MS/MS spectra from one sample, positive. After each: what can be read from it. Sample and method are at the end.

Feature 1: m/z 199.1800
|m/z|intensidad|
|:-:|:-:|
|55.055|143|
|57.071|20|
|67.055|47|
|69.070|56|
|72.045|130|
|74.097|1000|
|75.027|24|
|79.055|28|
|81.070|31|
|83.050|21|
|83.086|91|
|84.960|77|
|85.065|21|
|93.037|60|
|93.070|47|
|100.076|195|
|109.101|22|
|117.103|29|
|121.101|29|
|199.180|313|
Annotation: Likely formula C11H22N2O ([M+H]+, ion C11H23N2O+). It comes off at 228 s.
Candidates for C11H22N2O [M+H]+, with the chance of each: 3-cyclohexyl-1,1-diethylurea, CCN(CC)C(=O)NC1CCCCC1, p=0.22; 3-(cyclopentylmethyl)-1,1-diethylurea, CCN(CC)C(=O)NCC1CCCC1, p=0.04; none of these, p=0.74
Peak formulas, by exact mass: m/z 199.180 C11H23N2O+ (precursor); m/z 100.076 C5H10NO+ (C6H13N lost); m/z 93.070 C7H9+; m/z 83.086 C6H11+; m/z 74.097 C4H12N+; m/z 72.045 C3H6NO+; m/z 69.070 C5H9+; m/z 67.055 C5H7+; m/z 55.055 C4H7+

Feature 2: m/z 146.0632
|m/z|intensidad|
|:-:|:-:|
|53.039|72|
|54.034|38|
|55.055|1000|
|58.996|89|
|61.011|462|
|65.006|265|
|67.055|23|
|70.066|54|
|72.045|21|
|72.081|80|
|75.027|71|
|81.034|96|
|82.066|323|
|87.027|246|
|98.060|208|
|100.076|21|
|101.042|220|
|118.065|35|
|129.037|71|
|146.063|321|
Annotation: Composition C6H12NOS+; not identified further. It comes off at 238 s.
Peak formulas, by exact mass: m/z 146.063 C6H12NOS+ (precursor); m/z 129.037 C6H9OS+ (NH3 lost); m/z 101.042 C5H9S+ (CH3NO lost); m/z 98.060 C5H8NO+ (CH4S lost); m/z 87.027 C4H7S+ (C2H5NO lost); m/z 82.066 C5H8N+ (CH4OS lost); m/z 81.034 C5H5O+ (CH7NS lost); m/z 75.027 C3H7S+ (C3H5NO lost); m/z 72.081 C4H10N+ (C2H2OS lost); m/z 70.066 C4H8N+ (C2H4OS lost); m/z 65.006 CH5OS+ (C5H7N lost); m/z 61.011 C2H5S+ (C4H7NO lost); m/z 58.996 C2H3S+ (C4H9NO lost); m/z 55.055 C4H7+ (C2H5NOS lost); m/z 53.039 C4H5+ (C2H7NOS lost)

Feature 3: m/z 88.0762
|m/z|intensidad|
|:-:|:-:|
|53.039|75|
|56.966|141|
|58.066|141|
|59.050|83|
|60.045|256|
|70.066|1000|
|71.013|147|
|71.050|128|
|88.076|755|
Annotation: Likely formula C4H9NO ([M+H]+, ion C4H10NO+). It comes off at 246 s.
Candidates for C4H9NO [M+H]+, with the chance of each: N-ethylacetamide, CCNC(C)=O, p=0.40; 3-methylazetidin-2-ol, CC1CNC1O, p=0.06; 1-methylazetidin-2-ol, CN1CCC1O, p=0.06; 2-methylazetidin-2-ol, CC1(O)CCN1, p=0.04; none of these, p=0.44
Peak formulas, by exact mass: m/z 88.076 C4H10NO+ (precursor); m/z 71.050 C4H7O+ (NH3 lost); m/z 70.066 C4H8N+ (H2O lost); m/z 60.045 C2H6NO+ (C2H4 lost); m/z 59.050 C3H7O+ (CH3N lost); m/z 58.066 C3H8N+ (CH2O lost); m/z 53.039 C4H5+ (H2O + NH3 lost)

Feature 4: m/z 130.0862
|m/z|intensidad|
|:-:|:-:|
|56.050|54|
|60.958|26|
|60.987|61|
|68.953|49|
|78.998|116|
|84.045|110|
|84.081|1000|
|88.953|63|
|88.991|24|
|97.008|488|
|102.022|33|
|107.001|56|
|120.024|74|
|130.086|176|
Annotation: Composition C6H12NO2+; not identified further. It comes off at 249 s.
Candidates for C6H11NO2 [M+H]+, with the chance of each: Pipecolic acid, O=C(O)C1CCCCN1, p=0.28; 2-iminohexanoic acid, CCCCC(=N)C(=O)O, p=0.04; 2-imino-3-methylpentanoic acid, CCC(C)C(=N)C(=O)O, p=0.03; none of these, p=0.65
Peak formulas, by exact mass: m/z 130.086 C6H12NO2+ (precursor); m/z 84.081 C5H10N+ (CH2O2 lost); m/z 84.045 C4H6NO+ (C2H6O lost); m/z 56.050 C3H6N+ (C3H6O2 lost)

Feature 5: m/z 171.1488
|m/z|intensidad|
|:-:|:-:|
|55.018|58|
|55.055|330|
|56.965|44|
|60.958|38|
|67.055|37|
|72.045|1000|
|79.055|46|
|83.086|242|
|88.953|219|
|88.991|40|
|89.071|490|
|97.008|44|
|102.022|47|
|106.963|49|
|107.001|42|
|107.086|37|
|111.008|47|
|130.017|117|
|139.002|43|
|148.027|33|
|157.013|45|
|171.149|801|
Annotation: Likely formula C9H18N2O ([M+H]+, ion C9H19N2O+). It comes off at 250 s.
Candidates for C9H18N2O [M+H]+, with the chance of each: 3-Cyclohexyl-1,1-dimethylurea, CN(C)C(=O)NC1CCCCC1, p=0.29; none of these, p=0.71
Peak formulas, by exact mass: m/z 171.149 C9H19N2O+ (precursor); m/z 89.071 C3H9N2O+ (C6H10 lost); m/z 83.086 C6H11+ (C3H8N2O lost); m/z 79.055 C6H7+ (C3H12N2O lost); m/z 72.045 C3H6NO+ (C6H13N lost); m/z 55.055 C4H7+; m/z 55.018 C3H3O+

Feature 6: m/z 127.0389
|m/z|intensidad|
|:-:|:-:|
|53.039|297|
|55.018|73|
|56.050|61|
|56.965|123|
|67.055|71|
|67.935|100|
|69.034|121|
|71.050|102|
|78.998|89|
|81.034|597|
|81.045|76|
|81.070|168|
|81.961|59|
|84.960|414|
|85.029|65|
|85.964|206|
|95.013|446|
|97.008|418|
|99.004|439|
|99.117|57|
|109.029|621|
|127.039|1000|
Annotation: Composition C6H7O3+; not identified further. It comes off at 251 s.
Peak formulas, by exact mass: m/z 127.039 C6H7O3+ (precursor); m/z 109.029 C6H5O2+ (H2O lost); m/z 95.013 C5H3O2+ (CH4O lost); m/z 85.029 C4H5O2+ (C2H2O lost); m/z 81.034 C5H5O+ (CH2O2 lost); m/z 71.050 C4H7O+ (C2O2 lost); m/z 69.034 C4H5O+ (C2H2O2 lost); m/z 55.018 C3H3O+ (C3H4O2 lost); m/z 53.039 C4H5+ (C2H2O3 lost)

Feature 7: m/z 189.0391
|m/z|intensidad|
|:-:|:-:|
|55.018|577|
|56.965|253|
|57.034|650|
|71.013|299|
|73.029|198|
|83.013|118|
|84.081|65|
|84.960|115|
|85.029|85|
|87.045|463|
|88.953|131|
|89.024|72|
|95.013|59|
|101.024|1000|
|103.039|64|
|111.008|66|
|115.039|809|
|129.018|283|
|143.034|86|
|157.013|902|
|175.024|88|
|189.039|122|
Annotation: Composition C7H9O6+; not identified further. It comes off at 251 s.
Peak formulas, by exact mass: m/z 189.039 C7H9O6+ (precursor); m/z 175.024 C6H7O6+ (CH2 lost); m/z 157.013 C6H5O5+ (CH4O lost); m/z 143.034 C6H7O4+ (CH2O2 lost); m/z 129.018 C5H5O4+ (C2H4O2 lost); m/z 115.039 C5H7O3+ (C2H2O3 lost); m/z 111.008 C5H3O3+ (C2H6O3 lost); m/z 103.039 C4H7O3+ (C3H2O3 lost); m/z 101.024 C4H5O3+ (C3H4O3 lost); m/z 95.013 C5H3O2+ (C2H6O4 lost); m/z 89.024 C3H5O3+; m/z 87.045 C4H7O2+; m/z 85.029 C4H5O2+; m/z 83.013 C4H3O2+; m/z 73.029 C3H5O2+; m/z 71.013 C3H3O2+; m/z 57.034 C3H5O+; m/z 55.018 C3H3O+

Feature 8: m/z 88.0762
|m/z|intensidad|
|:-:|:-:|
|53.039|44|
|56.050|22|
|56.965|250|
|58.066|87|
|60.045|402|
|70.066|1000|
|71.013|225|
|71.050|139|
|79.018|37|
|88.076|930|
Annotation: Likely formula C4H9NO ([M+H]+, ion C4H10NO+). It comes off at 261 s.
Candidates for C4H9NO [M+H]+, with the chance of each: N-ethylacetamide, CCNC(C)=O, p=0.41; 3-methylazetidin-2-ol, CC1CNC1O, p=0.06; 1-methylazetidin-2-ol, CN1CCC1O, p=0.06; 2-methylazetidin-2-ol, CC1(O)CCN1, p=0.04; none of these, p=0.43
Peak formulas, by exact mass: m/z 88.076 C4H10NO+ (precursor); m/z 71.050 C4H7O+ (NH3 lost); m/z 70.066 C4H8N+ (H2O lost); m/z 60.045 C2H6NO+ (C2H4 lost); m/z 58.066 C3H8N+ (CH2O lost); m/z 53.039 C4H5+ (H2O + NH3 lost)

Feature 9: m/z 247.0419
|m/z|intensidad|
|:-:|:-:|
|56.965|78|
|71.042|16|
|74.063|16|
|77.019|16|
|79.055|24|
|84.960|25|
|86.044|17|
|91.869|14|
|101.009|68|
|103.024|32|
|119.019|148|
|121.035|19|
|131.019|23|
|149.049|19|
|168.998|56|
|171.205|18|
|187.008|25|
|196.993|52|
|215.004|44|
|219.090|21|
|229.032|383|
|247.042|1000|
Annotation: Likely formula C7H12O8 ([M+Na]+, ion C7H12NaO8+). It comes off at 262 s.
Candidates for C7H12O8 [M+Na]+, with the chance of each: 2,3-dihydroxy-3-(3,4,5-trihydroxyoxolan-2-yl)propanoic acid, O=C(O)C(O)C(O)C1OC(O)C(O)C1O, p=0.11; 2,3,4,5,6-pentahydroxy-7-oxoheptanoic acid, O=CC(O)C(O)C(O)C(O)C(O)C(=O)O, p=0.09; 2,3,4,5-tetrahydroxyheptanedioic acid, O=C(O)CC(O)C(O)C(O)C(O)C(=O)O, p=0.06; none of these, p=0.74
Peak formulas, by exact mass: m/z 247.042 C7H12NaO8+ (precursor); m/z 229.032 C7H10NaO7+ (H2O lost); m/z 168.998 C3H5O8+ (C4H7Na lost)

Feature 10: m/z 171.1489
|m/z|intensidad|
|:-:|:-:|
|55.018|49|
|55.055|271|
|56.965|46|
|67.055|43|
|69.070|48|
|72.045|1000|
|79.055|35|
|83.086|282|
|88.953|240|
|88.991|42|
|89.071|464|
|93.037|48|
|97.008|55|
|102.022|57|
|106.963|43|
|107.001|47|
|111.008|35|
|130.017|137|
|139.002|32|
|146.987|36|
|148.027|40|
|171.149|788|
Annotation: Likely formula C9H18N2O ([M+H]+, ion C9H19N2O+). It comes off at 262 s.
Candidates for C9H18N2O [M+H]+, with the chance of each: 3-Cyclohexyl-1,1-dimethylurea, CN(C)C(=O)NC1CCCCC1, p=0.29; none of these, p=0.71
Peak formulas, by exact mass: m/z 171.149 C9H19N2O+ (precursor); m/z 89.071 C3H9N2O+ (C6H10 lost); m/z 83.086 C6H11+ (C3H8N2O lost); m/z 72.045 C3H6NO+ (C6H13N lost); m/z 69.070 C5H9+; m/z 67.055 C5H7+; m/z 55.055 C4H7+; m/z 55.018 C3H3O+

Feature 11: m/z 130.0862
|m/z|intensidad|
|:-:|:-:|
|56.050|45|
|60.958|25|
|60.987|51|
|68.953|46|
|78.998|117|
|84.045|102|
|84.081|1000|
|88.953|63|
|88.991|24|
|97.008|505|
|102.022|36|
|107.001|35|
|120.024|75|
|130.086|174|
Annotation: Composition C6H12NO2+; not identified further. It comes off at 262 s.
Candidates for C6H11NO2 [M+H]+, with the chance of each: Pipecolic acid, O=C(O)C1CCCCN1, p=0.28; 2-iminohexanoic acid, CCCCC(=N)C(=O)O, p=0.04; 2-imino-3-methylpentanoic acid, CCC(C)C(=N)C(=O)O, p=0.03; none of these, p=0.65
Peak formulas, by exact mass: m/z 130.086 C6H12NO2+ (precursor); m/z 84.081 C5H10N+ (CH2O2 lost); m/z 84.045 C4H6NO+ (C2H6O lost); m/z 56.050 C3H6N+ (C3H6O2 lost)

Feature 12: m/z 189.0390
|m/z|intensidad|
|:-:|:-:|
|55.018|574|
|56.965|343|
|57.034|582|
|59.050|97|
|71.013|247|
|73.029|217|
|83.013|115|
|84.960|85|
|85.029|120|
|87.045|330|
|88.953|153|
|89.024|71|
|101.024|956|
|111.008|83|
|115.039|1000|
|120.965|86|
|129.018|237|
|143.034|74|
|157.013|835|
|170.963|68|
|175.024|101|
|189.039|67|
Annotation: Composition C7H9O6+; not identified further. It comes off at 263 s.
Peak formulas, by exact mass: m/z 189.039 C7H9O6+ (precursor); m/z 175.024 C6H7O6+ (CH2 lost); m/z 157.013 C6H5O5+ (CH4O lost); m/z 143.034 C6H7O4+ (CH2O2 lost); m/z 129.018 C5H5O4+ (C2H4O2 lost); m/z 115.039 C5H7O3+ (C2H2O3 lost); m/z 111.008 C5H3O3+ (C2H6O3 lost); m/z 101.024 C4H5O3+ (C3H4O3 lost); m/z 89.024 C3H5O3+; m/z 87.045 C4H7O2+; m/z 85.029 C4H5O2+; m/z 83.013 C4H3O2+; m/z 73.029 C3H5O2+; m/z 71.013 C3H3O2+; m/z 59.050 C3H7O+; m/z 57.034 C3H5O+; m/z 55.018 C3H3O+

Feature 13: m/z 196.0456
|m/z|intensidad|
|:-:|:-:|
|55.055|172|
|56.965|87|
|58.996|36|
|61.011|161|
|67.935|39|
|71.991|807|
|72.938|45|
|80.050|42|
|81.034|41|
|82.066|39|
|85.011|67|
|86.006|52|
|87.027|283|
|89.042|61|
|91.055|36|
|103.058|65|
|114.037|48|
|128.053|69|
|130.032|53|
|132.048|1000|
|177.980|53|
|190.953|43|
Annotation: Likely formula C6H13NO2S2 ([M+H]+, ion C6H14NO2S2+). It comes off at 271 s.
Peak formulas, by exact mass: m/z 132.048 C5H10NOS+ (CH4OS lost); m/z 130.032 C5H8NOS+ (CH6OS lost); m/z 128.053 C6H10NS+ (H4O2S lost); m/z 114.037 C5H8NS+ (CH6O2S lost); m/z 103.058 C5H11S+ (CH3NO2S lost); m/z 89.042 C4H9S+; m/z 87.027 C4H7S+; m/z 86.006 C3H4NS+; m/z 85.011 C4H5S+; m/z 81.034 C5H5O+; m/z 80.050 C5H6N+; m/z 71.991 C2H2NS+; m/z 61.011 C2H5S+; m/z 55.055 C4H7+

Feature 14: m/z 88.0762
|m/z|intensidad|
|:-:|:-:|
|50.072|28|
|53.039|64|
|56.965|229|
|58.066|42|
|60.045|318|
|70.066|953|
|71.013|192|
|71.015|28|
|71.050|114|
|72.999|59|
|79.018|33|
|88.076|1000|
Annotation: Likely formula C4H9NO ([M+H]+, ion C4H10NO+). It comes off at 274 s.
Candidates for C4H9NO [M+H]+, with the chance of each: N-ethylacetamide, CCNC(C)=O, p=0.41; 3-methylazetidin-2-ol, CC1CNC1O, p=0.06; 1-methylazetidin-2-ol, CN1CCC1O, p=0.06; 2-methylazetidin-2-ol, CC1(O)CCN1, p=0.04; none of these, p=0.43
Peak formulas, by exact mass: m/z 88.076 C4H10NO+ (precursor); m/z 71.050 C4H7O+ (NH3 lost); m/z 70.066 C4H8N+ (H2O lost); m/z 60.045 C2H6NO+ (C2H4 lost); m/z 58.066 C3H8N+ (CH2O lost); m/z 53.039 C4H5+ (H2O + NH3 lost)

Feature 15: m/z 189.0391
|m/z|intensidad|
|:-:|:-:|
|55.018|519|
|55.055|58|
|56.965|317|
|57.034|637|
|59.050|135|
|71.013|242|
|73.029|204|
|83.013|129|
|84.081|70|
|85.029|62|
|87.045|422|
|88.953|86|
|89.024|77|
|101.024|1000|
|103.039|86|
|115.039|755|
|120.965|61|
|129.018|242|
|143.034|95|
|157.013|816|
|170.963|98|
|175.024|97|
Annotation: Composition C7H9O6+; not identified further. It comes off at 275 s.
Peak formulas, by exact mass: m/z 175.024 C6H7O6+ (CH2 lost); m/z 157.013 C6H5O5+ (CH4O lost); m/z 143.034 C6H7O4+ (CH2O2 lost); m/z 129.018 C5H5O4+ (C2H4O2 lost); m/z 115.039 C5H7O3+ (C2H2O3 lost); m/z 103.039 C4H7O3+ (C3H2O3 lost); m/z 101.024 C4H5O3+ (C3H4O3 lost); m/z 89.024 C3H5O3+; m/z 87.045 C4H7O2+; m/z 85.029 C4H5O2+; m/z 83.013 C4H3O2+; m/z 73.029 C3H5O2+; m/z 71.013 C3H3O2+; m/z 59.050 C3H7O+; m/z 57.034 C3H5O+; m/z 55.055 C4H7+; m/z 55.018 C3H3O+

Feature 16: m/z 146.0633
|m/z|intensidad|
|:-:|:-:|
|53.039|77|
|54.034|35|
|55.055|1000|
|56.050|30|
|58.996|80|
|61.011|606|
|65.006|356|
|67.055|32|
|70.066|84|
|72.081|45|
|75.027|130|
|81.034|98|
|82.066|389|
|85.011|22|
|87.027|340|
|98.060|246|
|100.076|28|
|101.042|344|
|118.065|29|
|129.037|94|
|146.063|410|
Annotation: Composition C6H12NOS+; not identified further. It comes off at 276 s.
Peak formulas, by exact mass: m/z 146.063 C6H12NOS+ (precursor); m/z 129.037 C6H9OS+ (NH3 lost); m/z 101.042 C5H9S+ (CH3NO lost); m/z 98.060 C5H8NO+ (CH4S lost); m/z 87.027 C4H7S+ (C2H5NO lost); m/z 82.066 C5H8N+ (CH4OS lost); m/z 81.034 C5H5O+ (CH7NS lost); m/z 75.027 C3H7S+ (C3H5NO lost); m/z 72.081 C4H10N+ (C2H2OS lost); m/z 70.066 C4H8N+ (C2H4OS lost); m/z 65.006 CH5OS+ (C5H7N lost); m/z 61.011 C2H5S+ (C4H7NO lost); m/z 58.996 C2H3S+ (C4H9NO lost); m/z 55.055 C4H7+ (C2H5NOS lost); m/z 53.039 C4H5+ (C2H7NOS lost)

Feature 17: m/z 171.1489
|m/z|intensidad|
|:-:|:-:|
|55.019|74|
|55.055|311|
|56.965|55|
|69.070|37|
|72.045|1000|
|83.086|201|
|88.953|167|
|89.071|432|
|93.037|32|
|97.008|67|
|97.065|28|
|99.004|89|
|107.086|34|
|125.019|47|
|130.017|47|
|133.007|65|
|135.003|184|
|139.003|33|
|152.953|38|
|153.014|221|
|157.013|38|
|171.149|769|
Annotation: Likely formula C9H18N2O ([M+H]+, ion C9H19N2O+). It comes off at 285 s.
Candidates for C9H18N2O [M+H]+, with the chance of each: 3-Cyclohexyl-1,1-dimethylurea, CN(C)C(=O)NC1CCCCC1, p=0.35; none of these, p=0.65
Peak formulas, by exact mass: m/z 171.149 C9H19N2O+ (precursor); m/z 89.071 C3H9N2O+ (C6H10 lost); m/z 83.086 C6H11+ (C3H8N2O lost); m/z 72.045 C3H6NO+ (C6H13N lost); m/z 55.055 C4H7+; m/z 55.019 C3H3O+

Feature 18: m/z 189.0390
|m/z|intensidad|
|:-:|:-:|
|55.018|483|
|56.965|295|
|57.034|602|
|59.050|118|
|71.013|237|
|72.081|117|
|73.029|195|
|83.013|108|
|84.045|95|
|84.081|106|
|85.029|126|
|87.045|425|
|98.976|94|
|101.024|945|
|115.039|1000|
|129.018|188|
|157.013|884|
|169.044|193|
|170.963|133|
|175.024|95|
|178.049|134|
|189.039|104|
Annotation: C7H9O6+ fits the precursor and fragments; [M+H]+ of C7H8O6. Structure not assigned. It comes off at 287 s.
Peak formulas, by exact mass: m/z 189.039 C7H9O6+ (precursor); m/z 175.024 C6H7O6+ (CH2 lost); m/z 157.013 C6H5O5+ (CH4O lost); m/z 129.018 C5H5O4+ (C2H4O2 lost); m/z 115.039 C5H7O3+ (C2H2O3 lost); m/z 101.024 C4H5O3+ (C3H4O3 lost); m/z 87.045 C4H7O2+; m/z 85.029 C4H5O2+; m/z 83.013 C4H3O2+; m/z 73.029 C3H5O2+; m/z 71.013 C3H3O2+; m/z 59.050 C3H7O+; m/z 57.034 C3H5O+; m/z 55.018 C3H3O+

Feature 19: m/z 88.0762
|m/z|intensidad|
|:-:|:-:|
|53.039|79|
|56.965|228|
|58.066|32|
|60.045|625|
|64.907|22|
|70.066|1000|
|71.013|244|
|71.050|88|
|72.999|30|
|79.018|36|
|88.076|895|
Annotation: Likely formula C4H9NO ([M+H]+, ion C4H10NO+). It comes off at 291 s.
Candidates for C4H9NO [M+H]+, with the chance of each: N-ethylacetamide, CCNC(C)=O, p=0.41; 3-methylazetidin-2-ol, CC1CNC1O, p=0.06; 1-methylazetidin-2-ol, CN1CCC1O, p=0.06; 2-methylazetidin-2-ol, CC1(O)CCN1, p=0.04; none of these, p=0.43
Peak formulas, by exact mass: m/z 88.076 C4H10NO+ (precursor); m/z 71.050 C4H7O+ (NH3 lost); m/z 70.066 C4H8N+ (H2O lost); m/z 60.045 C2H6NO+ (C2H4 lost); m/z 53.039 C4H5+ (H2O + NH3 lost)

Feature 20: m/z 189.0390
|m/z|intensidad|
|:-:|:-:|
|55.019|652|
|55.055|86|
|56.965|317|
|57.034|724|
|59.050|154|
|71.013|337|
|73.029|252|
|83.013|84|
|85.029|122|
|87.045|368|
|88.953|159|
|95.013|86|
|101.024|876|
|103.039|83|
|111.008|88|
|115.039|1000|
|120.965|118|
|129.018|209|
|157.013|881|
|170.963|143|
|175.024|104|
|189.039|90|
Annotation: Composition C7H9O6+; not identified further. It comes off at 299 s.
Peak formulas, by exact mass: m/z 189.039 C7H9O6+ (precursor); m/z 175.024 C6H7O6+ (CH2 lost); m/z 157.013 C6H5O5+ (CH4O lost); m/z 129.018 C5H5O4+ (C2H4O2 lost); m/z 115.039 C5H7O3+ (C2H2O3 lost); m/z 111.008 C5H3O3+ (C2H6O3 lost); m/z 103.039 C4H7O3+ (C3H2O3 lost); m/z 101.024 C4H5O3+ (C3H4O3 lost); m/z 95.013 C5H3O2+ (C2H6O4 lost); m/z 87.045 C4H7O2+; m/z 85.029 C4H5O2+; m/z 83.013 C4H3O2+; m/z 73.029 C3H5O2+; m/z 71.013 C3H3O2+; m/z 59.050 C3H7O+; m/z 57.034 C3H5O+; m/z 55.055 C4H7+; m/z 55.019 C3H3O+

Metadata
Organism: Arabidopsis thaliana
Mass spectrometer: Q Exactive
This injection: time: 3 h after wounding; treatment: wounding; extract: methanol-water (1:1); setting: ambient light; method: C18 reverse phase, positive ESI, Q Exactive; genotype: wild type (Col); material: leaves
Dataset: Athaliana WT mutant 0-6h positive mode
MassIVE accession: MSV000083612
